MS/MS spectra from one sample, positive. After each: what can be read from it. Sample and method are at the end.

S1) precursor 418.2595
75.0443 [6] C3H7O2+
107.0496 [4] C7H7O+
117.0910 [8] C6H13O2+
134.8217 [3]
135.0804 [92] C9H11O+
161.0961 [11] C11H13O+
173.0963 [14] C12H13O+
191.1064 [3]
208.1331 [6] C12H18NO2+
209.1173 [37] C12H17O3+
251.1647 [16] C15H23O3+
376.2116 [51] C21H30NO5+ (C3H6 lost)
418.2600 [100] C24H36NO5+ precursor
ID: Composition C24H36NO5+; not identified further. Class: Benzene and substituted derivatives. Observed at 7.4 min.

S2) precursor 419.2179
90.9767 [5]
135.0805 [17] C9H11O+
161.0965 [4]
173.0961 [14] C12H13O+
209.1174 [22] C12H17O3+
234.1127 [100] C13H16NO3+
ID: C22H31N2O6+; most likely C22H27NO6 as [M+NH4]+. No structure assigned. Observed at 7.4 min.
Structure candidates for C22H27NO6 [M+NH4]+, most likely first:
CC(C)(c1ccc(OCC(O)CO)cc1)c1ccc(OCC2CNC(=O)O2)cc1 (in silico), p=19%
none of these, p=81%

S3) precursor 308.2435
81.0701 [11] C6H9+
97.0649 [6] C6H9O+
99.0804 [38] C6H11O+
101.0959 [11] C6H13O+
115.0752 [29] C6H11O2+
117.0909 [19] C6H13O2+
157.1223 [100] C9H17O2+
175.1324 [4]
215.1656 [5]
291.2169 [53] C15H31O5+ (NH3 lost)
ID: C15H34NO5+; most likely C15H30O5 as [M+NH4]+. No structure assigned. Observed at 7.4 min.

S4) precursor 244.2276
81.0700 [1]
82.9449 [1]
85.1013 [1] C6H13+
95.0856 [1]
100.0757 [2] C5H10NO+
104.0706 [25] C4H10NO2+
107.9664 [1]
109.9610 [1]
121.1010 [1]
162.0071 [1]
163.1474 [1]
180.1750 [1] C12H22N+ (C2H8O2 lost)
185.1522 [1]
209.1529 [1]
226.1802 [6]
226.2161 [10] C14H28NO+ (H2O lost)
244.2272 [100] C14H30NO2+ precursor
ID: C14H30NO2+; most likely C14H29NO2 as [M+H]+. No structure assigned. Observed at 7.6 min.
Structure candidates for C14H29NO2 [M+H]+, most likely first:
CCCCCCCCC(C)NCCCC(=O)O, p=16%
none of these, p=84%

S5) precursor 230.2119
81.0700 [28] C6H9+
83.0856 [38] C6H11+
85.0649 [5] C5H9O+
85.1012 [9] C6H13+
93.0699 [14] C7H9+
95.0855 [42] C7H11+
97.0648 [21] C6H9O+
97.1011 [51] C7H13+
100.0756 [9] C5H10NO+
107.0855 [27] C8H11+
109.1012 [18] C8H13+
111.0804 [20] C7H11O+
111.1168 [17] C8H15+
114.0914 [6] C6H12NO+
121.1011 [45] C9H13+
123.1164 [8] C9H15+
125.0961 [16] C8H13O+
129.0911 [5] C7H13O2+
135.1167 [37] C10H15+ (C3H13NO2 lost)
137.1327 [5] C10H17+ (C3H11NO2 lost)
139.1118 [16]
149.1324 [7] C11H17+ (C2H11NO2 lost)
153.1273 [9] C10H17O+ (C3H11NO lost)
177.1637 [100] C13H21+ (2 H2O + NH3 lost)
195.1741 [55] C13H23O+ (H2O + NH3 lost)
212.2008 [33] C13H26NO+ (H2O lost)
213.1838 [8]
230.2116 [18] C13H28NO2+ precursor
ID: Composition C13H28NO2+; not identified further. Observed at 7.6 min.

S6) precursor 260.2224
102.0550 [19] C4H8NO2+
116.0706 [51] C5H10NO2+
242.2112 [3] C14H28NO2+ (H2O lost)
260.2221 [100] C14H30NO3+ precursor
ID: C14H30NO3+; most likely C14H29NO3 as [M+H]+. No structure assigned. Observed at 7.6 min.

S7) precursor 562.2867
83.0493 [19] C5H7O+
89.0598 [7] C4H9O2+
101.0233 [6] C4H5O3+
101.0596 [12] C5H9O2+
119.0703 [23] C5H11O3+
137.0808 [36] C5H13O4+
179.1067 [8] C11H15O2+
207.1017 [14] C12H15O3+
219.0864 [100] C9H15O6+
225.1120 [15] C12H17O4+
309.1691 [7] C17H25O5+
427.2324 [9] C22H35O8+
527.2488 [28] C26H39O11+ (H2O + NH3 lost)
ID: C26H44NO12+; most likely C26H40O12 as [M+NH4]+. No structure assigned. Observed at 7.6 min.

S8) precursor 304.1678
175.0155 [100] C6H8O4P+
231.0782 [99] C10H16O4P+ (C4H11N lost)
287.1407 [15] C14H24O4P+ (NH3 lost)
ID: C14H27NO4P+; most likely C14H23O4P as [M+NH4]+. No structure assigned. Observed at 7.6 min.
Structure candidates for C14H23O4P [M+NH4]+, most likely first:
dibutyl phenyl phosphate, CCCCOP(=O)(OCCCC)Oc1ccccc1, p=10%
(2,4-ditert-butylphenyl) dihydrogen phosphate, CC(C)(C)c1ccc(OP(=O)(O)O)c(C(C)(C)C)c1, p=9%
(3,5-ditert-butylphenyl) dihydrogen phosphate, CC(C)(C)c1cc(OP(=O)(O)O)cc(C(C)(C)C)c1, p=5%
none of these, p=76%

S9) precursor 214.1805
79.0544 [6] C6H7+
81.0700 [38] C6H9+
83.0856 [3] C6H11+
91.0541 [11] C7H7+
93.0699 [8] C7H9+
95.0857 [15] C7H11+
97.0650 [5] C6H9O+
97.1012 [3] C7H13+
99.0804 [6] C6H11O+
100.0748 [3] C5H10NO+
105.0700 [15] C8H9+
107.0854 [5] C8H11+
119.0854 [18] C9H11+ (C3H13NO2 lost)
121.1013 [8] C9H13+ (C3H11NO2 lost)
123.1168 [11] C9H15+ (C3H9NO2 lost)
131.9297 [3]
147.1167 [37] C11H15+ (CH9NO2 lost)
149.9401 [9]
164.1429 [4] C11H18N+ (CH6O2 lost)
165.1275 [17] C11H17O+ (CH7NO lost)
182.1539 [24] C11H20NO+ (CH4O lost)
197.1535 [11] C12H21O2+ (NH3 lost)
214.1802 [100] C12H24NO2+ precursor
ID: Composition C12H24NO2+; not identified further. Observed at 7.7 min.

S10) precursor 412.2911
87.0441 [100] C4H7O2+
99.0801 [4]
101.0596 [5] C5H9O2+
109.1013 [22] C8H13+
115.0753 [7] C6H11O2+
117.0911 [59] C6H13O2+
127.1117 [4]
137.0961 [4] C9H13O+
140.0677 [4]
155.1063 [7] C9H15O2+
175.1328 [28] C9H19O3+
203.1285 [5] C10H19O4+
233.1745 [7] C12H25O4+
367.2674 [6]
371.0769 [5]
395.2664 [5]
ID: C19H42NO8+; most likely C19H38O8 as [M+NH4]+. No structure assigned. Observed at 7.8 min.
Structure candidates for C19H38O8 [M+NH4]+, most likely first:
CC(O)COC(C)COC(C)COC(C)COC(C)COC(C)COC=O (in silico), p=14%
CC(COC(C)COC(C)COC(C)COC(C)COC(C)CO)OC=O (in silico), p=6%
none of these, p=80%

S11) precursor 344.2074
89.0599 [7] C4H9O2+
99.0804 [35] C6H11O+
109.1013 [6] C8H13+
119.0854 [4] C9H11+
133.0858 [6] C6H13O3+
137.0960 [6] C9H13O+
151.0388 [6] C8H7O3+
151.1118 [3]
165.0910 [100] C10H13O2+
169.0494 [16] C8H9O4+
179.1066 [26] C11H15O2+
193.0862 [5]
207.1015 [72]
209.1537 [8] C13H21O2+
211.0964 [31] C11H15O4+
225.1123 [91] C12H17O4+
253.1074 [6]
309.1697 [65] C17H25O5+ (H2O + NH3 lost)
327.1766 [12]
ID: C17H30NO6+; most likely C17H26O6 as [M+NH4]+. No structure assigned. Observed at 7.8 min.

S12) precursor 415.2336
79.0543 [12] C6H7+
80.9480 [16]
83.0857 [26] C6H11+
90.9767 [8]
93.0699 [7] C7H9+
97.1011 [80] C7H13+
107.0855 [24] C8H11+
113.9135 [5]
125.0961 [100] C8H13O+
125.9330 [6]
135.0799 [16] C9H11O+
143.1066 [7] C8H15O2+
151.1116 [6] C10H15O+
153.0910 [11] C9H13O2+
158.0569 [5]
171.1022 [14] C9H15O3+
181.9821 [5]
189.1118 [79] C9H17O4+
220.9338 [8]
227.1280 [56] C12H19O4+
286.2071 [5]
377.2327 [6]
397.2223 [13] C21H33O7+ (H2O lost)
406.7674 [7]
415.2346 [61] C21H35O8+ precursor
ID: Composition C21H35O8+; not identified further. Observed at 7.9 min.

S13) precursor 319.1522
95.0862 [1] C7H11+
99.0440 [2] C5H7O2+
145.1017 [1] C11H13+
173.1347 [1]
200.1729 [2]
205.0835 [29] C10H14NaO3+
219.1353 [10] C12H20NaO2+
319.1520 [100] C16H24NaO5+ precursor
ID: Composition C16H24NaO5+; not identified further. Another ion of the same compound would help confirm this. Observed at 7.9 min.

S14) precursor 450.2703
83.0857 [5] C6H11+
97.1012 [26] C7H13+
107.0856 [8] C8H11+
125.0961 [41] C8H13O+
135.0803 [5] C9H11O+
143.1067 [3]
153.0908 [4]
171.1015 [9] C9H15O3+
189.1120 [44] C9H17O4+
227.1279 [100] C12H19O4+
245.1384 [43] C12H21O5+
397.2221 [22] C21H33O7+ (2 H2O + NH3 lost)
415.2326 [65] C21H35O8+ (H2O + NH3 lost)
ID: Ion formula probably C21H40NO9+. Observed at 8.0 min.

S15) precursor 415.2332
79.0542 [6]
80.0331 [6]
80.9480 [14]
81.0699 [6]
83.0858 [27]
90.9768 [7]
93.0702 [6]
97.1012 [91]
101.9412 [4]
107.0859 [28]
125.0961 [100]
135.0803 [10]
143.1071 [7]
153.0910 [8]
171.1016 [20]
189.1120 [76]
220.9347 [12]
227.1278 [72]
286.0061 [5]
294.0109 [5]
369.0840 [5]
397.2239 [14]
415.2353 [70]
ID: No confident match or formula. Observed at 8.0 min.

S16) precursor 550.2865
83.0856 [22] C6H11+
111.0440 [7] C6H7O2+
111.0804 [12] C7H11O+
129.0547 [4] C6H9O3+
129.0909 [4] C7H13O2+
139.0751 [6] C8H11O2+
157.0858 [13] C8H13O3+
175.0964 [34] C8H15O4+
185.0806 [16] C9H13O4+
213.1121 [100] C11H17O4+
231.1230 [20] C11H19O5+
341.1604 [8] C17H25O7+
351.1831 [4]
359.1703 [25] C17H27O8+
369.1909 [41] C19H29O7+
387.2014 [39] C19H31O8+
497.2390 [7] C25H37O10+ (2 H2O + NH3 lost)
515.2463 [11]
ID: Level 4: C25H40O12 | [M+NH4]+. Observed at 8.0 min.

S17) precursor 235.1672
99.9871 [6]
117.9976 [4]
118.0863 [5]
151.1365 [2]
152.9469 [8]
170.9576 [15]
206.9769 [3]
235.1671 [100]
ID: Unknown. Observed at 8.0 min.

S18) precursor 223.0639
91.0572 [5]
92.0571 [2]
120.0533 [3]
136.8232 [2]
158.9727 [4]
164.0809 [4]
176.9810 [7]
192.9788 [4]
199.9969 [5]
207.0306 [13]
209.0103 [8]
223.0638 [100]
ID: Unknown. Observed at 8.2 min.

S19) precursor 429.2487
153.0546 [6] C8H9O3+
181.0491 [13] C9H9O4+
191.1062 [7] C12H15O2+
209.1173 [54] C12H17O3+
219.1022 [5] C13H15O3+
237.1123 [100] C13H17O4+
265.1796 [4]
293.1748 [32] C17H25O4+
355.1745 [8] C18H27O7+ (C4H10O lost)
411.2383 [33] C22H35O7+ (H2O lost)
429.2445 [3] C22H37O8+ precursor
ID: Composition C22H37O8+; not identified further. Observed at 8.3 min.

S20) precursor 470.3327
87.0442 [100] C4H7O2+
115.0753 [5] C6H11O2+
117.0910 [63] C6H13O2+
175.1330 [25] C9H19O3+
233.1752 [9] C12H25O4+
453.3072 [4]
ID: C22H48NO9+; most likely C22H44O9 as [M+NH4]+. No structure assigned. Observed at 8.5 min.

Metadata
Instrument: Q Exactive
Method: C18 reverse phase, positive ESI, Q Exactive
Run type: blank
Data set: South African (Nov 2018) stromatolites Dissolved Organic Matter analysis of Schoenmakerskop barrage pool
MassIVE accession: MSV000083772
